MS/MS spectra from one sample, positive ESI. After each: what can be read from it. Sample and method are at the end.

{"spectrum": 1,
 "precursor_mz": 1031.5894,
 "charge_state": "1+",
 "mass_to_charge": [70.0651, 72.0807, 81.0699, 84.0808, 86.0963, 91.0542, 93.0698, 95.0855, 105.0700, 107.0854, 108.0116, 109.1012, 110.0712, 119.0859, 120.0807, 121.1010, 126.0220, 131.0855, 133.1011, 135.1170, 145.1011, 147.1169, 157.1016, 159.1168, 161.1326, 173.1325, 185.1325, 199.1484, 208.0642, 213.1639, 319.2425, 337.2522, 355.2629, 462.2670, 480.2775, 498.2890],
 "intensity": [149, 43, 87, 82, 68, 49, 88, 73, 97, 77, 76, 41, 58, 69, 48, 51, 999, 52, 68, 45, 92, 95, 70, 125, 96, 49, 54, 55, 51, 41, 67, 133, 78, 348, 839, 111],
 "ion": ["C4H8N+", "C4H10N+", "C6H9+", "C5H10N+", "C5H12N+", "C7H7+", "C7H9+", "C7H11+", "C8H9+", "C8H11+", "C2H6NO2S+", "C8H13+", "", "C9H11+", "C8H10N+", "C9H13+", "C2H8NO3S+", "C10H11+", "C10H13+", "C10H15+", "C11H13+", "C11H15+", "C12H13+", "C12H15+", "C12H17+", "C13H17+", "C14H17+", "C15H19+", "C7H14NO4S+", "C16H21+", "C24H31+", "", "C24H35O2+", "C26H40NO4S+", "C26H42NO5S+", ""]}
Result: The ion is C52H91N2O14S2+. Class: Steroids and steroid derivatives. Estimated probability 1.00. RT 5.5 min.
Possible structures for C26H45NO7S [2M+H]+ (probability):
- taurohyocholic acid, CC(CCC(=O)NCCS(=O)(=O)O)C1CCC2C3C(O)C(O)C4CC(O)CCC4(C)C3CCC12C 0.30
- not listed 0.70

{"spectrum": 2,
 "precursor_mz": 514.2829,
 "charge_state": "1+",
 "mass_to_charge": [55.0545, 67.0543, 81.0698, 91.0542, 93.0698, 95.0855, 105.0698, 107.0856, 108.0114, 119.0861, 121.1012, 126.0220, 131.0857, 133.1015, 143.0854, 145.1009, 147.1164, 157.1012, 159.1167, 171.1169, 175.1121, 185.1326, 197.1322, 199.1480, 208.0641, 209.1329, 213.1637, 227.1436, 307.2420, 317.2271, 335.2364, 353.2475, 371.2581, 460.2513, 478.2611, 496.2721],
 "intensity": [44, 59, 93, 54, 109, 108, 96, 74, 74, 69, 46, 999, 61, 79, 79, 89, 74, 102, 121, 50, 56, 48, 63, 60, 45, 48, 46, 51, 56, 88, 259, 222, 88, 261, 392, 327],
 "ion": ["C4H7+", "C5H7+", "C6H9+", "C7H7+", "C7H9+", "C7H11+", "C8H9+", "C8H11+", "C2H6NO2S+", "C9H11+", "C9H13+", "C2H8NO3S+", "C10H11+", "C10H13+", "C11H11+", "C11H13+", "C11H15+", "C12H13+", "C12H15+", "C13H15+", "C12H15O+", "C14H17+", "C15H17+", "C15H19+", "C7H14NO4S+", "C16H17+", "C16H21+", "C16H19O+", "C23H31+", "C24H29+", "C24H31O+", "C24H33O2+", "C24H35O3+", "C26H38NO4S+", "C26H40NO5S+", "C26H42NO6S+"]}
Result: Ion C26H44NO7S+, likely [M+H]+ of C26H43NO7S; structure open. Class: Steroids and steroid derivatives. Estimated probability 0.94. RT 5.5 min.
Possible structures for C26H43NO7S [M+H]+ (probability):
- 7-oxo-taurodeoxycholate, CC(CCC(=O)NCCS(=O)(=O)O)C1CCC2C3C(=O)CC4CC(O)CCC4(C)C3CC(O)C12C 0.07
- CC(CCC(=O)NCCS(=O)(=O)O)C1CCC2C3C(=O)C(O)C4CC(O)CCC4(C)C3CCC12C (in silico) 0.06
- not listed 0.87

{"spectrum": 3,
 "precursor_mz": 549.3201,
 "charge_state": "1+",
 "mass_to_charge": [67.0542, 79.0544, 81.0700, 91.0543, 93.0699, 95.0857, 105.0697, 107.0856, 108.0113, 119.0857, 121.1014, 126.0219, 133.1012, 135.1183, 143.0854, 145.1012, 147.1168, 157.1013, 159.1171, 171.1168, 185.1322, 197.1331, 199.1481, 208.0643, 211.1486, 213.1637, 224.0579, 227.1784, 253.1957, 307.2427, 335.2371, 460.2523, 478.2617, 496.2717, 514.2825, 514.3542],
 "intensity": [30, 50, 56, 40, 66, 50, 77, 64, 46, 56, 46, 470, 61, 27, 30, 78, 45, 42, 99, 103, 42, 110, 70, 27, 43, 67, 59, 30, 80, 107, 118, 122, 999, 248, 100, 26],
 "ion": ["C5H7+", "C6H7+", "C6H9+", "C7H7+", "C7H9+", "C7H11+", "C8H9+", "C8H11+", "", "C9H11+", "C9H13+", "C2H8NO3S+", "C10H13+", "", "C11H11+", "C11H13+", "C11H15+", "C12H13+", "C12H15+", "C13H15+", "C14H17+", "C15H17+", "C15H19+", "C7H14NO4S+", "C16H19+", "C16H21+", "", "C17H23+", "", "", "", "", "C26H40NO5S+", "C26H42NO6S+", "C26H44NO7S+", ""]}
Result: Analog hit: Taurocholic acid | CC(CCC(=O)NCCS(=O)(=O)O)C1CCC2C3C(O)CC4CC(O)CCC4(C)C3CC(O)C12C | [M+NH4]+ | delta +15.9949 | +O. (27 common, 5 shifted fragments) Formula C26H45NO8S, [M+NH4]+. The scaffold is a hypothesis. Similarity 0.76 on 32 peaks. RT 5.5 min.

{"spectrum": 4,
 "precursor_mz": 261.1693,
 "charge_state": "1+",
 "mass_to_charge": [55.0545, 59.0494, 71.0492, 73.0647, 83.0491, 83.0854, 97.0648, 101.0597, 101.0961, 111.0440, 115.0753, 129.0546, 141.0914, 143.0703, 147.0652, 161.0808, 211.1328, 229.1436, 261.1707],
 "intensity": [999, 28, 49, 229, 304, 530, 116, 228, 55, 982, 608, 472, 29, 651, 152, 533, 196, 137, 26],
 "ion": ["C4H7+", "", "C4H7O+", "C4H9O+", "C5H7O+", "C6H11+", "C6H9O+", "C5H9O2+", "C6H13O+", "C6H7O2+", "C6H11O2+", "C6H9O3+", "", "C7H11O3+", "C6H11O4+", "C7H13O4+", "C12H19O3+", "C12H21O4+", "precursor"]}
Result: The ion is C13H25O5+. Estimated probability 1.00. RT 5.5 min.

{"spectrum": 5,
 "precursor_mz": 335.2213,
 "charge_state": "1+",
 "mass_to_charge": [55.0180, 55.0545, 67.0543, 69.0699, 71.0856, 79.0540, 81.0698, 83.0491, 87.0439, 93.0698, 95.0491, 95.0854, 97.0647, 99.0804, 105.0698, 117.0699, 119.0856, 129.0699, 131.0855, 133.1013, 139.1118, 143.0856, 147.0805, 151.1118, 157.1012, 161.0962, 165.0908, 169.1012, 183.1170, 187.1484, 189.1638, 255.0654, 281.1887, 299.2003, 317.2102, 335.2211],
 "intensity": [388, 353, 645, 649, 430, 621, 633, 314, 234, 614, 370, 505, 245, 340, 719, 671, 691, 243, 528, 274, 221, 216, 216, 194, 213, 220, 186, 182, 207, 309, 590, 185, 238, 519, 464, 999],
 "ion": ["C3H3O+", "C4H7+", "C5H7+", "C5H9+", "C5H11+", "C6H7+", "C6H9+", "C5H7O+", "C4H7O2+", "C7H9+", "C6H7O+", "C7H11+", "C6H9O+", "C6H11O+", "C8H9+", "C9H9+", "C9H11+", "C10H9+", "C10H11+", "C10H13+", "C9H15O+", "C11H11+", "C10H11O+", "C10H15O+", "C12H13+", "C11H13O+", "C10H13O2+", "C13H13+", "C14H15+", "C14H19+", "C14H21+", "", "", "C20H27O2+", "C20H29O3+", "precursor"]}
Result: The ion is C20H31O4+. Estimated probability 1.00. RT 5.5 min.

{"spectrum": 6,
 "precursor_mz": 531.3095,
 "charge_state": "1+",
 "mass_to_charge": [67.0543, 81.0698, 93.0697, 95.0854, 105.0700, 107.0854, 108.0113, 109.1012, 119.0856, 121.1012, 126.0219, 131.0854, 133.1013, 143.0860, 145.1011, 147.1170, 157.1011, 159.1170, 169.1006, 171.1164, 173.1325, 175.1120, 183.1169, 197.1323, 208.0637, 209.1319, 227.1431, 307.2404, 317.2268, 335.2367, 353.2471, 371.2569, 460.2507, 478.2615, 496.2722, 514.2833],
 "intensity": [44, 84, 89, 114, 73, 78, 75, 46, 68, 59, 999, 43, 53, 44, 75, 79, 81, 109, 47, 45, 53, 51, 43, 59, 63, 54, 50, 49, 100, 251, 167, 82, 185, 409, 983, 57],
 "ion": ["", "C6H9+", "C7H9+", "C7H11+", "C8H9+", "C8H11+", "C2H6NO2S+", "C8H13+", "C9H11+", "C9H13+", "C2H8NO3S+", "C10H11+", "C10H13+", "C11H11+", "C11H13+", "C11H15+", "", "C12H15+", "C13H13+", "C13H15+", "C13H17+", "C12H15O+", "", "", "", "", "C16H19O+", "", "", "", "", "C24H35O3+", "C26H38NO4S+", "C26H40NO5S+", "C26H42NO6S+", "C26H44NO7S+"]}
Result: Level 3: related to the [M+NH4]+ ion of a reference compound, CC(CCC(=O)O)C1CCC2C3C(O)CC4CC(NCCS(=O)(=O)O)CCC4(C)C3CCC12C, with +O -H2 (+13.9793 Da). (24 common, 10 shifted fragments) So [M+NH4]+ of C26H43NO7S. Likely change: CH2 oxidized to a carbonyl. The scaffold is a hypothesis. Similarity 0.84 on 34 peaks. RT 5.6 min.

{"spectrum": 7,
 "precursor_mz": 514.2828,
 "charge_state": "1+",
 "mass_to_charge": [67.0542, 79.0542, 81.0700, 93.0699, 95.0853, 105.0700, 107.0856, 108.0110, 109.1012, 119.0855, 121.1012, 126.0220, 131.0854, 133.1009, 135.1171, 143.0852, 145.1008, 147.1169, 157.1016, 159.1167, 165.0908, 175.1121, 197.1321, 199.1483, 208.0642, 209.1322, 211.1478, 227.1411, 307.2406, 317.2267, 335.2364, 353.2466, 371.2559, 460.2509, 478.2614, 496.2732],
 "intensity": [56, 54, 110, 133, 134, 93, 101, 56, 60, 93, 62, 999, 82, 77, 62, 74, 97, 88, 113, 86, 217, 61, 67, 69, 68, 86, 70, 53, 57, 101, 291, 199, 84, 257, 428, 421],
 "ion": ["C5H7+", "C6H7+", "C6H9+", "C7H9+", "C7H11+", "C8H9+", "C8H11+", "C2H6NO2S+", "C8H13+", "C9H11+", "C9H13+", "C2H8NO3S+", "C10H11+", "C10H13+", "C10H15+", "C11H11+", "C11H13+", "C11H15+", "C12H13+", "C12H15+", "C10H13O2+", "C12H15O+", "C15H17+", "C15H19+", "C7H14NO4S+", "C16H17+", "C16H19+", "", "", "C24H29+", "C24H31O+", "C24H33O2+", "", "C26H38NO4S+", "C26H40NO5S+", "C26H42NO6S+"]}
Result: Ion C26H44NO7S+, likely [M+H]+ of C26H43NO7S; structure open. Class: Steroids and steroid derivatives. Estimated probability 0.94. RT 5.6 min.
Possible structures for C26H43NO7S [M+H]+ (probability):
- 7-oxo-taurodeoxycholate, CC(CCC(=O)NCCS(=O)(=O)O)C1CCC2C3C(=O)CC4CC(O)CCC4(C)C3CC(O)C12C 0.07
- CC(CCC(=O)NCCS(=O)(=O)O)C1CCC2C3C(=O)C(O)C4CC(O)CCC4(C)C3CCC12C (in silico) 0.06
- not listed 0.87

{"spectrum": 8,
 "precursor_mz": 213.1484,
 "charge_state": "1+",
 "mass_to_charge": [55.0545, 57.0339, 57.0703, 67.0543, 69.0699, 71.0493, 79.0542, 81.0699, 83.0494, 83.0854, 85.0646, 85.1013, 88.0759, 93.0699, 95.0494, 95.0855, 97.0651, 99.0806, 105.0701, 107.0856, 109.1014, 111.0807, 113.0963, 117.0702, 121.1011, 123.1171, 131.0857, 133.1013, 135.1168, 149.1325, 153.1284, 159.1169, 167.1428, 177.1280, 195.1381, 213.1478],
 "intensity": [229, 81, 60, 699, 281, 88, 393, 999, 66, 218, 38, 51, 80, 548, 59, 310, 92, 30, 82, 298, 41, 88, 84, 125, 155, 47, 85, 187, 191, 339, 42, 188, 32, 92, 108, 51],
 "ion": ["C4H7+", "C3H5O+", "C4H9+", "C5H7+", "C5H9+", "C4H7O+", "C6H7+", "C6H9+", "C5H7O+", "C6H11+", "", "C6H13+", "", "C7H9+", "C6H7O+", "C7H11+", "C6H9O+", "", "C8H9+", "C8H11+", "C8H13+", "C7H11O+", "C7H13O+", "C9H9+", "C9H13+", "C9H15+", "C10H11+", "C10H13+", "C10H15+", "C11H17+", "", "C12H15+", "", "C12H17O+", "C12H19O2+", "precursor"]}
Result: The ion is C12H21O3+. Estimated probability 1.00. RT 5.6 min.

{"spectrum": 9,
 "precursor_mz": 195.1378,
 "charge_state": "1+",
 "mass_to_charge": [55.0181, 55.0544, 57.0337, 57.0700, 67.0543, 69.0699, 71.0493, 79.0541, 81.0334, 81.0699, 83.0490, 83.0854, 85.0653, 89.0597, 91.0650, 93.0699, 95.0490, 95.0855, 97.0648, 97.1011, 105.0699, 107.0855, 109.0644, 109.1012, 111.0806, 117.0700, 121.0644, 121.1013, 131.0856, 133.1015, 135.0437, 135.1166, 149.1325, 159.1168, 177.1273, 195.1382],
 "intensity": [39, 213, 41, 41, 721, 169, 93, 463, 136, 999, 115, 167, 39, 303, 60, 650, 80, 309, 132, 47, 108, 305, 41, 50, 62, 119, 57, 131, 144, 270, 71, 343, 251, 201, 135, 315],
 "ion": ["", "C4H7+", "C3H5O+", "C4H9+", "C5H7+", "C5H9+", "C4H7O+", "C6H7+", "C5H5O+", "C6H9+", "C5H7O+", "C6H11+", "", "", "", "C7H9+", "C6H7O+", "C7H11+", "C6H9O+", "C7H13+", "C8H9+", "C8H11+", "C7H9O+", "C8H13+", "C7H11O+", "C9H9+", "C8H9O+", "C9H13+", "C10H11+", "C10H13+", "", "C10H15+", "C11H17+", "C12H15+", "C12H17O+", "precursor"]}
Result: The ion is C12H19O2+. Estimated probability 1.00. RT 5.6 min.

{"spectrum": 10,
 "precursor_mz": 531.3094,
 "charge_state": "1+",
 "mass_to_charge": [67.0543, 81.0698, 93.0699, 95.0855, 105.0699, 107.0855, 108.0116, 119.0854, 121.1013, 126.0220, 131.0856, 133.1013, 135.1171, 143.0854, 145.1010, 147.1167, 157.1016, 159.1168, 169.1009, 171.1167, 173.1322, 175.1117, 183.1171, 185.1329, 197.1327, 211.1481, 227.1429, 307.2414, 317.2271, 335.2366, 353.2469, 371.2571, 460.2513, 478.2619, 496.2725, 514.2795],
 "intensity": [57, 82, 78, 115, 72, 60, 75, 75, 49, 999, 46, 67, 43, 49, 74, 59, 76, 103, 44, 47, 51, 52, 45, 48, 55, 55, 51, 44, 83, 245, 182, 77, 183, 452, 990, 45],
 "ion": ["", "C6H9+", "C7H9+", "C7H11+", "C8H9+", "C8H11+", "C2H6NO2S+", "C9H11+", "C9H13+", "C2H8NO3S+", "C10H11+", "C10H13+", "C10H15+", "C11H11+", "C11H13+", "C11H15+", "", "C12H15+", "C13H13+", "C13H15+", "C13H17+", "C12H15O+", "", "C14H17+", "", "C16H19+", "C16H19O+", "", "", "", "", "C24H35O3+", "C26H38NO4S+", "C26H40NO5S+", "C26H42NO6S+", ""]}
Result: Level 3: related to the [M+NH4]+ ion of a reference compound, CC(CCC(=O)O)C1CCC2C3C(O)CC4CC(NCCS(=O)(=O)O)CCC4(C)C3CCC12C, with +O -H2 (+13.9793 Da). 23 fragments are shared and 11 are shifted. Ion C26H47N2O7S+, neutral C26H43NO7S. Suggests CH2 oxidized to a carbonyl. The formula is firmer than the structure. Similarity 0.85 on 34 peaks. RT 5.6 min.

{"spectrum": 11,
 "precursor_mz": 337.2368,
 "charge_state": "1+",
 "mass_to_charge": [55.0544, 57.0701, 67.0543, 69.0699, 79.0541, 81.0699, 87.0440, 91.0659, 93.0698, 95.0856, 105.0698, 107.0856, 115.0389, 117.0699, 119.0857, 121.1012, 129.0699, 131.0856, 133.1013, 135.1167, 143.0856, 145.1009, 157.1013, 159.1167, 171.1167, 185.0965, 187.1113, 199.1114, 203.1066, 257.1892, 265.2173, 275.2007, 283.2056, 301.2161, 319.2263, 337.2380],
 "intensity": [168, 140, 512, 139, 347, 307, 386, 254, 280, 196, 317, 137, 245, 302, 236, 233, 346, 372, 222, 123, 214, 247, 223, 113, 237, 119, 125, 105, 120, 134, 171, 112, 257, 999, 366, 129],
 "ion": ["C4H7+", "C4H9+", "C5H7+", "C5H9+", "C6H7+", "C6H9+", "C4H7O2+", "", "C7H9+", "C7H11+", "C8H9+", "C8H11+", "C5H7O3+", "C9H9+", "C9H11+", "C9H13+", "C10H9+", "C10H11+", "C10H13+", "C10H15+", "C11H11+", "C11H13+", "C12H13+", "C12H15+", "C13H15+", "C13H13O+", "", "", "", "C18H25O+", "", "C18H27O2+", "C20H27O+", "C20H29O2+", "C20H31O3+", "precursor"]}
Result: The ion is C20H33O4+. Estimated probability 1.00. RT 5.6 min.
Possible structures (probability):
- dinoprost, CCCCCC(O)C=CC1C(O)CC(O)C1CC=CCCCC(=O)O as [M+H-H2O]+ 0.30
- PGB1, CCCCCC(O)C=CC1=C(CCCCCCC(=O)O)C(=O)CC1 as [M+H]+ 0.26
- Prostaglandin F2-alpha 1,11-lactone, CCCCCC(O)C=CC1C2CC(O)C1CC=CCCCC(=O)O2 as [M+H]+ 0.04
- not listed 0.40

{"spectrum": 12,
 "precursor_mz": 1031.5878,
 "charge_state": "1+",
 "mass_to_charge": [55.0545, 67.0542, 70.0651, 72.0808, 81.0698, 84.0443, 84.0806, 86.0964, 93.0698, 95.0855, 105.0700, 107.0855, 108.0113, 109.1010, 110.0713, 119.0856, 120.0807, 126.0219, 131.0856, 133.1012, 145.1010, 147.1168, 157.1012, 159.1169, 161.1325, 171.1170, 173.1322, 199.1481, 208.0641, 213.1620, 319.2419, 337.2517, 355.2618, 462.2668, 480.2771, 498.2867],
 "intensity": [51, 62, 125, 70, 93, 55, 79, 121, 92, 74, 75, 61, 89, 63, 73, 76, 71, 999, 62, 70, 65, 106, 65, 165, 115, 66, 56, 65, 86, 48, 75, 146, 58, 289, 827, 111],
 "ion": ["C4H7+", "C5H7+", "C4H8N+", "C4H10N+", "C6H9+", "C4H6NO+", "C5H10N+", "C5H12N+", "C7H9+", "C7H11+", "C8H9+", "C8H11+", "C2H6NO2S+", "C8H13+", "", "C9H11+", "C8H10N+", "C2H8NO3S+", "C10H11+", "C10H13+", "C11H13+", "C11H15+", "C12H13+", "C12H15+", "C12H17+", "C13H15+", "C13H17+", "C15H19+", "C7H14NO4S+", "", "", "", "C24H35O2+", "C26H40NO4S+", "C26H42NO5S+", ""]}
Result: The ion is C52H91N2O14S2+. Class: Steroids and steroid derivatives. Estimated probability 0.97. RT 5.6 min.
Possible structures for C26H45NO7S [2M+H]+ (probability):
- taurohyocholic acid, CC(CCC(=O)NCCS(=O)(=O)O)C1CCC2C3C(O)C(O)C4CC(O)CCC4(C)C3CCC12C 0.30
- not listed 0.70

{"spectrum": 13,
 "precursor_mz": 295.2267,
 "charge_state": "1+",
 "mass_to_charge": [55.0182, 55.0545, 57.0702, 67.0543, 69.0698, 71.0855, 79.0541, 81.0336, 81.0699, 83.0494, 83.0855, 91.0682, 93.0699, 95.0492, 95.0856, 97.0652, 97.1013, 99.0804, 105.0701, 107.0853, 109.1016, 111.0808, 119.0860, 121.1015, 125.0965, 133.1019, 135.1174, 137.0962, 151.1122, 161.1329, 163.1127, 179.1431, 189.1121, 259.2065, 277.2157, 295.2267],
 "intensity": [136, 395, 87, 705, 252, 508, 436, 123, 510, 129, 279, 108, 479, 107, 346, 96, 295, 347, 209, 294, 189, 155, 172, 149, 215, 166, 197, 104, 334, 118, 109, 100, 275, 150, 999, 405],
 "ion": ["C3H3O+", "C4H7+", "C4H9+", "C5H7+", "C5H9+", "C5H11+", "C6H7+", "C5H5O+", "C6H9+", "C5H7O+", "C6H11+", "", "C7H9+", "C6H7O+", "C7H11+", "C6H9O+", "C7H13+", "C6H11O+", "C8H9+", "C8H11+", "C8H13+", "C7H11O+", "C9H11+", "C9H13+", "C8H13O+", "C10H13+", "C10H15+", "C9H13O+", "C10H15O+", "C12H17+", "", "C12H19O+", "", "C18H27O+", "C18H29O2+", "precursor"]}
Result: The ion is C18H31O3+. Estimated probability 1.00. RT 5.7 min.

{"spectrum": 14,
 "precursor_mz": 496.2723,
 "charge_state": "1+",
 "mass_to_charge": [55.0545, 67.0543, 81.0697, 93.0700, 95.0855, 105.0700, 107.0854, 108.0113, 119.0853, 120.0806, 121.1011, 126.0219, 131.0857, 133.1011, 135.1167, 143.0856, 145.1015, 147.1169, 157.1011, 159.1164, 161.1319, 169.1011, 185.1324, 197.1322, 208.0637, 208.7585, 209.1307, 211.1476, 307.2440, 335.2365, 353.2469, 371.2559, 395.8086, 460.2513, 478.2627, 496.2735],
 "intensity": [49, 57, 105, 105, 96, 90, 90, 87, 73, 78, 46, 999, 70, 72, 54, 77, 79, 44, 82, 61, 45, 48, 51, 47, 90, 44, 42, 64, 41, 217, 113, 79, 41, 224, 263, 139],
 "ion": ["C4H7+", "C5H7+", "C6H9+", "C7H9+", "C7H11+", "C8H9+", "C8H11+", "C2H6NO2S+", "C9H11+", "C8H10N+", "C9H13+", "C2H8NO3S+", "C10H11+", "C10H13+", "C10H15+", "C11H11+", "C11H13+", "C11H15+", "C12H13+", "C12H15+", "C12H17+", "C13H13+", "C14H17+", "C15H17+", "C7H14NO4S+", "", "", "C16H19+", "", "C24H31O+", "C24H33O2+", "", "", "C26H38NO4S+", "C26H40NO5S+", "precursor"]}
Result: The ion is C26H42NO6S+. Class: Steroids and steroid derivatives. Estimated probability 1.00. RT 5.7 min.

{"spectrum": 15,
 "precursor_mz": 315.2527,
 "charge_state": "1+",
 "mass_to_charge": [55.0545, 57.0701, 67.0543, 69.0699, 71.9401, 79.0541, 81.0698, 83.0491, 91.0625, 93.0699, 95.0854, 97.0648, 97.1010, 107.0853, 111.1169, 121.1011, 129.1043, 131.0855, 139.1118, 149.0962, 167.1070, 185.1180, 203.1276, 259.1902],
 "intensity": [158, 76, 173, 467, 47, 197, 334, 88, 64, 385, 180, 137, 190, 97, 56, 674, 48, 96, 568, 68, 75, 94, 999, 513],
 "ion": ["C4H7+", "C4H9+ (*CCCC)", "C5H7+", "C5H9+", "", "C6H7+", "C6H9+", "C5H7O+", "", "C7H9+", "C7H11+", "C6H9O+", "C7H13+", "C8H11+", "C8H15+", "C9H13+", "", "C10H11+", "C9H15O+", "C10H13O+", "C10H15O2+", "C10H17O3+", "C10H19O4+", "C14H27O4+ (*OC(=O)CCCCCCCCC(=O)OCCCC)"]}
Result: Dibutyl sebacate, C18H34O4, [M+H]+, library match (level 2). SMILES CCCCOC(=O)CCCCCCCCC(=O)OCCCC. Class: Lipids and lipid-like molecules > Fatty Acyls. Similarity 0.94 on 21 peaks. RT 5.7 min.

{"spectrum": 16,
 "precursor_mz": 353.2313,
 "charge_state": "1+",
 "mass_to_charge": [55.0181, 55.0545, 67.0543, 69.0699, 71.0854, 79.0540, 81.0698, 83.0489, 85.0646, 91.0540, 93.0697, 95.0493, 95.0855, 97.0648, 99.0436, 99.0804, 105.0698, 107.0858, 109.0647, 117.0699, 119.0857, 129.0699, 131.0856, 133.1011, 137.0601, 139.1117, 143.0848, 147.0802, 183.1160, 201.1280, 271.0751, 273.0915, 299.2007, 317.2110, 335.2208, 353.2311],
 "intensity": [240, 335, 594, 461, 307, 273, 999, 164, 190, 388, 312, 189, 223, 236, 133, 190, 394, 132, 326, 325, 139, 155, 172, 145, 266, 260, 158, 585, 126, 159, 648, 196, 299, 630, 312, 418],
 "ion": ["C3H3O+", "C4H7+", "C5H7+", "C5H9+", "C5H11+", "C6H7+", "C6H9+", "C5H7O+", "C5H9O+", "C7H7+", "C7H9+", "C6H7O+", "C7H11+", "C6H9O+", "C5H7O2+", "C6H11O+", "C8H9+", "C8H11+", "C7H9O+", "C9H9+", "C9H11+", "C10H9+", "C10H11+", "C10H13+", "C8H9O2+", "C9H15O+", "C11H11+", "C10H11O+", "C14H15+", "", "", "", "C20H27O2+", "C20H29O3+", "C20H31O4+", "precursor"]}
Result: The ion is C20H33O5+. Estimated probability 0.97. RT 5.7 min.
Possible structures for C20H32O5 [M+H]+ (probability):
- 15-keto Prostaglandin E1, CCCCCC(=O)C=CC1C(O)CC(=O)C1CCCCCCC(=O)O 0.09
- Thromboxane A2, CCCCCC(O)C=CC1OC2CC(O2)C1CC=CCCCC(=O)O 0.08
- PGI2, CCCCCC(O)C=CC1C(O)CC2OC(=CCCCC(=O)O)CC21 0.06
- not listed 0.77

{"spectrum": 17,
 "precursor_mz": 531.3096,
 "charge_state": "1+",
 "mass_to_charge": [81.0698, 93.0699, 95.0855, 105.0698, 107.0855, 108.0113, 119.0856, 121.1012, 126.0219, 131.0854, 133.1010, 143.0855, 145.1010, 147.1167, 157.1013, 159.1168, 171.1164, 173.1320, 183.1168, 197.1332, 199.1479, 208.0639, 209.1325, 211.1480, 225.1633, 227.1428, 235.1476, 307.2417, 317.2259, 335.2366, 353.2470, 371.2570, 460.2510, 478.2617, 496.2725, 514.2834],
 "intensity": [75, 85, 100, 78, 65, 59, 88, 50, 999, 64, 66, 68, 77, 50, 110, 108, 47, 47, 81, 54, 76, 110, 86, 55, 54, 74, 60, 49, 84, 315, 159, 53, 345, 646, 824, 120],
 "ion": ["C6H9+", "C7H9+", "C7H11+", "C8H9+", "C8H11+", "C2H6NO2S+", "C9H11+", "C9H13+", "C2H8NO3S+", "C10H11+", "C10H13+", "C11H11+", "C11H13+", "C11H15+", "C12H13+", "C12H15+", "C13H15+", "C13H17+", "C14H15+", "C15H17+", "C15H19+", "", "", "C16H19+", "C17H21+", "C16H19O+", "", "", "", "", "", "", "C26H38NO4S+", "C26H40NO5S+", "C26H42NO6S+", "C26H44NO7S+"]}
Result: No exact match. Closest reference: a known compound, CC(CCC(=O)O)C1CCC2C3C(O)CC4CC(NCCS(=O)(=O)O)CCC4(C)C3CC(O)C12C ([M+NH4]+ 533.3255), shifted by -2.0157 (-H2). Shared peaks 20, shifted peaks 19. Ion C26H47N2O7S+, neutral C26H43NO7S. Reads as two fewer hydrogens (one more ring or double bond). The scaffold is a hypothesis. RT 5.7 min.

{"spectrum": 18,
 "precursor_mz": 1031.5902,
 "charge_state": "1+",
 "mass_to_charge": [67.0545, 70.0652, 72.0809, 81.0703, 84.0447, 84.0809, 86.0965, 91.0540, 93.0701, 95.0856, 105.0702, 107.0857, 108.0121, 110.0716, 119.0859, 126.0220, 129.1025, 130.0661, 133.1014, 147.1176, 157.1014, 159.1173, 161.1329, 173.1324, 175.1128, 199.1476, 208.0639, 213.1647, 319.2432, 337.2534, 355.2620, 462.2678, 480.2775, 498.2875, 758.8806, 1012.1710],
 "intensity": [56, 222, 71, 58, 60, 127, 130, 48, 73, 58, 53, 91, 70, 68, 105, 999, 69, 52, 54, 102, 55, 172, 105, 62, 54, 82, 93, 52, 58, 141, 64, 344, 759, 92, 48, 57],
 "ion": ["C5H7+", "C4H8N+", "C4H10N+", "C6H9+", "C4H6NO+", "C5H10N+", "C5H12N+", "C7H7+", "C7H9+", "C7H11+", "C8H9+", "C8H11+", "C2H6NO2S+", "", "C9H11+", "C2H8NO3S+", "C6H13N2O+", "", "C10H13+", "C11H15+", "C12H13+", "C12H15+", "C12H17+", "C13H17+", "", "C15H19+", "C7H14NO4S+", "", "", "C24H33O+", "C24H35O2+", "C26H40NO4S+", "C26H42NO5S+", "", "", ""]}
Result: The ion is C52H91N2O14S2+. Class: Steroids and steroid derivatives. Estimated probability 0.97. RT 5.7 min.
Possible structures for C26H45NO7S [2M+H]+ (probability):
- taurohyocholic acid, CC(CCC(=O)NCCS(=O)(=O)O)C1CCC2C3C(O)C(O)C4CC(O)CCC4(C)C3CCC12C 0.30
- not listed 0.70

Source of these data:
Species: Mus musculus
MS platform: Q Exactive
Material: ileum
Extract: 70% methanol
Title: BAAT knockout mouse metabolome
Tags: Mouse, bile acid, BAAT
Accession: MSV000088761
